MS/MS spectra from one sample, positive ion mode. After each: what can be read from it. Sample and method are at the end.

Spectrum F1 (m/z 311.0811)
311.081 100 C12H15N4O4S+ (precursor)
245.104 15 C12H13N4O2+ loss of H2O2S
218.023 9 C6H8N3O4S+ loss of C6H7N
156.077 32 C6H10N3O2+ loss of C6H5NO2S
156.011 33 C6H6NO2S+ loss of C6H9N3O2
108.044 7 C6H6NO+
Annotation?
[M+H]+, C12H14N4O4S, COc1cc(NS(=O)(=O)c2ccc(N)cc2)nc(OC)n1, Sulfadimethoxine [level 2]. (Benzenoids > Benzene and substituted derivatives). Elutes at 228 s.

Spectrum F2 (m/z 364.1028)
346.093 8 C17H16NO7+ loss of H2O
319.100 7
318.098 69 C16H16NO6+ loss of CH2O2
302.102 7 C16H16NO5+ loss of CH2O3
301.090 10
300.087 95 C16H14NO5+ loss of CH2O2 + H2O
284.092 41 C16H14NO4+ loss of CH4O4
282.076 23 C16H12NO4+ loss of CH6O4
274.108 21 C15H16NO4+ loss of C2H2O4
273.095 7
272.092 67 C15H14NO4+ loss of C2H4O4
265.116 11
257.101 11
256.097 88 C15H14NO3+ loss of C2H4O5
254.081 47 C15H12NO3+ loss of C2H6O5
244.097 7 C14H14NO3+ loss of C3H4O5
242.082 22 C14H12NO3+ loss of C3H6O5
240.066 18 C14H10NO3+ loss of C3H8O5
238.087 38 C15H12NO2+ loss of C2H6O6
228.102 11 C14H14NO2+ loss of C3H4O6
226.087 10 C14H12NO2+ loss of C3H6O6
210.092 34 C14H12NO+ loss of C3H6O7
196.076 37 C13H10NO+ loss of C4H8O7
181.013 10 C8H5O5+ loss of C9H13NO3
174.055 10 C10H8NO2+ loss of C7H10O6
166.086 55 C9H12NO2+ loss of C8H6O6
155.034 11 C7H7O4+
153.018 14 C7H5O4+
148.061 10 C5H10NO4+
146.060 14 C9H8NO+
137.023 18 C7H5O3+
131.049 10 C9H7O+
130.050 17 C5H8NO3+
129.070 8 C10H9+
120.081 100 C8H10N+
119.073 20 C8H9N+•
Best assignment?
Ion formula C17H18NO8+; adduct and structure open. Likely class: Carboxylic acids and derivatives. Estimated probability 1.00. Elutes at 203 s.

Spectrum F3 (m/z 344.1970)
344.197 6 C19H26N3O3+ (precursor)
327.171 12 C19H23N2O3+ loss of NH3
325.176 8
288.135 5 C15H18N3O3+ loss of C4H8
212.092 12
196.076 7 C13H10NO+ loss of C6H16N2O2
195.077 13 C9H11N2O3+ loss of C10H15N
187.123 6 C12H15N2+ loss of C7H11NO3
187.108 5 C8H15N2O3+ loss of C11H11N
185.108 14 C12H13N2+ loss of C7H13NO3
184.097 10 C9H14NO3+ loss of C10H12N2
184.076 10 C12H10NO+ loss of C7H16N2O2
170.097 14 C12H12N+ loss of C7H14N2O3
168.081 6 C12H10N+ loss of C7H16N2O3
159.100 7
158.097 100 C11H12N+ loss of C8H14N2O3
144.081 4 C10H10N+
141.102 10 C7H13N2O+
132.102 5 C6H14NO2+
Best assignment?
Ion C19H26N3O3+, likely [M+H]+ of C19H25N3O3; structure open. Likely class: Carboxylic acids and derivatives. Estimated probability 0.98. Elutes at 198 s.
Chance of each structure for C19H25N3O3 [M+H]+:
- CCC(C)C(NC(=O)C1Cc2c([nH]c3ccccc23)C(C)N1)C(=O)O (in silico), p=0.11
- CC(C)CC(NC(=O)C1Cc2c([nH]c3ccccc23)C(C)N1)C(=O)O (in silico), p=0.03
- something else, p=0.86

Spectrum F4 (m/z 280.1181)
262.108 17 C14H16NO4+ loss of H2O
244.097 16 C14H14NO3+ loss of 2 H2O
234.113 6 C13H16NO3+ loss of CH2O2
231.113 11
217.106 8
216.102 100 C13H14NO2+ loss of CH2O2 + H2O
166.086 50 C9H12NO2+ loss of C5H6O3
131.049 5 C9H7O+ loss of C5H11NO4
121.084 5
120.081 98 C8H10N+ loss of C6H8O5
115.039 13 C5H7O3+ loss of C9H11NO2
Identity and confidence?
Ion C14H18NO5+, likely [M+H]+ of C14H17NO5; structure open. Likely class: Carboxylic acids and derivatives. Estimated probability 1.00. Elutes at 197 s.
Chance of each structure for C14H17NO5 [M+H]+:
- 5-[[(1S)-1-carboxy-2-phenylethyl]amino]-5-oxopentanoic acid, O=C(O)CCCC(=O)NC(Cc1ccccc1)C(=O)O, p=0.14
- CC(CC(=O)NC(Cc1ccccc1)C(=O)O)C(=O)O (in silico), p=0.04
- CC(CC(=O)O)C(=O)NC(Cc1ccccc1)C(=O)O (in silico), p=0.04
- something else, p=0.78

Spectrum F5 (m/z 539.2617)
539.262 31 C27H35N6O6+ (precursor)
496.275 18
495.272 100 C26H35N6O4+ loss of CO2
478.246 14 C26H32N5O4+ loss of CH3NO2
436.224 14 C25H30N3O4+ loss of C2H5N3O2
348.204 27 C17H26N5O3+ loss of C10H9NO3
339.171 9 C20H23N2O3+
330.193 5
313.168 7
285.171 12 C16H21N4O+
270.124 10 C15H16N3O2+
243.149 7 C15H19N2O+
243.113 6 C14H15N2O2+
242.129 6 C14H16N3O+
215.118 7 C13H15N2O+
183.124 22 C8H15N4O+
166.098 4 C8H12N3O+
141.102 20 C7H13N2O+
140.082 4 C6H10N3O+
Identity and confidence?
Ion C27H35N6O6+, likely [M+H]+ of C27H34N6O6; structure open. Likely class: Carboxylic acids and derivatives. Estimated probability 0.95. Elutes at 220 s.

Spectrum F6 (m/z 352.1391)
262.108 29 C14H16NO4+ loss of C3H6O3
244.097 22 C14H14NO3+ loss of C3H8O4
217.106 10
216.102 100 C13H14NO2+ loss of C4H8O5
187.060 18 C8H11O5+ loss of C9H11NO2
166.087 11 C9H12NO2+ loss of C8H10O5
144.066 30 C6H10NO3+
120.081 36 C8H10N+
115.039 23 C5H7O3+
Annotation?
Ion C17H22NO7+, likely [M+H]+ of C17H21NO7; structure open. Likely class: Carboxylic acids and derivatives. Estimated probability 0.99. Elutes at 228 s.

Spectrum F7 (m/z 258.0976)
258.098 6 C11H16NO6+ (precursor)
213.095 6
212.092 100 C10H14NO4+ loss of CH2O2
194.081 30 C10H12NO3+ loss of CH2O2 + H2O
168.102 5 C9H14NO2+ loss of C2H2O4
166.086 31 C9H12NO2+ loss of C2H4O4
118.086 7 C5H12NO2+ loss of C6H4O4
113.023 9 C5H5O3+ loss of C6H11NO3
What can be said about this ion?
Ion formula C11H16NO6+; adduct and structure open. Likely class: Carboxylic acids and derivatives. Estimated probability 1.00. Elutes at 208 s.

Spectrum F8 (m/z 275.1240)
258.098 48 C11H16NO6+ loss of NH3
213.095 8
212.092 100 C10H14NO4+ loss of CH5NO2
194.081 11 C10H12NO3+ loss of CH7NO3
166.086 7 C9H12NO2+ loss of C2H7NO4
Which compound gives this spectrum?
Ion C11H19N2O6+, likely [M+NH4]+ of C11H15NO6; structure open. Likely class: Carboxylic acids and derivatives. Estimated probability 0.95. Elutes at 208 s.
Chance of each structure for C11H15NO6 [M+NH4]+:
- CC(C)C(NC(=O)C(O)=CC=CC(=O)O)C(=O)O (in silico), p=0.12
- something else, p=0.88

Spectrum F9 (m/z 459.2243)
442.197 6 C23H28N3O6+ loss of NH3
342.145 16 C18H20N3O4+ loss of C5H11NO2
314.150 12 C17H20N3O3+ loss of C6H11NO3
285.109 25 C12H17N2O6+ loss of C11H14N2
257.113 20 C11H17N2O5+
229.119 10 C10H17N2O4+
228.087 6 C10H14NO5+
213.103 5 C13H13N2O+
213.087 6 C9H13N2O4+
200.092 5 C9H14NO4+
196.076 27 C13H10NO+
185.108 44 C12H13N2+
184.076 8 C12H10NO+
170.060 5 C11H8NO+
159.100 6
158.097 100 C11H12N+
156.081 12 C11H10N+
129.102 4 C6H13N2O+
118.086 9 C5H12NO2+
116.071 5 C5H10NO2+
Identity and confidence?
Ion C23H31N4O6+, likely [M+H]+ of C23H30N4O6; structure open. Likely class: Carboxylic acids and derivatives. Estimated probability 1.00. Elutes at 198 s.

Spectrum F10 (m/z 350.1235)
350.124 6 C17H20NO7+ (precursor)
321.181 4
305.123 12
304.118 100 C16H18NO5+ loss of CH2O2
288.123 6 C16H18NO4+ loss of CH2O3
287.111 6
286.108 76 C16H16NO4+ loss of CH2O2 + H2O
261.132 5
260.128 44 C15H18NO3+ loss of C2H2O4
258.113 29 C15H16NO3+ loss of C2H4O4
243.122 5
242.118 57 C15H16NO2+ loss of C2H4O5
240.102 7 C15H14NO2+ loss of C2H6O5
233.045 12 C12H9O5+ loss of C5H11NO2
232.061 4 C12H10NO4+ loss of C5H10O3
215.126 5
214.123 35 C14H16NO+ loss of C3H4O6
198.076 14 C9H12NO4+ loss of C8H8O3
189.055 9 C11H9O3+ loss of C6H11NO4
187.039 42 C11H7O3+ loss of C6H13NO4
182.081 6 C9H12NO3+ loss of C8H8O4
180.066 12 C9H10NO3+ loss of C8H10O4
171.044 6 C11H7O2+ loss of C6H13NO5
165.055 5 C9H9O3+ loss of C8H11NO4
162.092 5 C10H12NO+ loss of C7H8O6
161.060 25 C10H9O2+ loss of C7H11NO5
159.068 6
158.060 6 C10H8NO+ loss of C7H12O6
145.065 10 C10H9O+
136.076 7 C8H10NO+
133.065 22 C9H9O+
123.080 5 C8H11O+
120.081 5 C8H10N+
118.086 47 C5H12NO2+
113.060 4 C6H9O2+
107.049 40 C7H7O+
Which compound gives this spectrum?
Ion formula C17H20NO7+; adduct and structure open. Likely class: Carboxylic acids and derivatives. Estimated probability 1.00. Elutes at 229 s.

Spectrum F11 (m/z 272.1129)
272.113 5 C12H18NO6+ (precursor)
255.113 8
227.110 6
226.108 100 C11H16NO4+ loss of CH2O2
208.097 22 C11H14NO3+ loss of CH2O2 + H2O
182.118 6 C10H16NO2+ loss of C2H2O4
180.102 24 C10H14NO2+ loss of C2H4O4
164.107 4 C10H14NO+ loss of C2H4O5
158.045 17 C6H8NO4+ loss of C6H10O2
132.102 6 C6H14NO2+ loss of C6H4O4
113.023 9 C5H5O3+ loss of C7H13NO3
Identity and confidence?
Ion C12H18NO6+, likely [M+H]+ of C12H17NO6; structure open. Likely class: Carboxylic acids and derivatives. Estimated probability 0.94. Elutes at 248 s.

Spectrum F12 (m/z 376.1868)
359.161 11 C19H23N2O5+ loss of NH3
245.150 4 C11H21N2O4+ loss of C8H5NO
229.155 8 C11H21N2O3+ loss of C8H5NO2
212.112 5
212.092 16 C10H14NO4+ loss of C9H12N2O
211.108 79 C10H15N2O3+ loss of C9H11NO2
184.097 10 C9H14NO3+ loss of C10H12N2O2
169.097 16 C8H13N2O2+
166.087 49 C9H12NO2+
141.102 7 C7H13N2O+
130.065 11 C9H8N+
121.084 5
120.081 100 C8H10N+
116.071 5 C5H10NO2+
Which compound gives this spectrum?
Ion formula C19H26N3O5+; adduct and structure open. Estimated probability 1.00. Elutes at 218 s.

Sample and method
Organism: Pseudomonas sp. GV082
Instrument: Q Exactive
This injection: material: culture supernatant; method: C18 reverse phase, positive mode, Q Exactive; strain: Pseudomonas sp. GV082; extract: methanol-water (1:1); medium: R2A
Project: Populus trees 153 microbial isolates
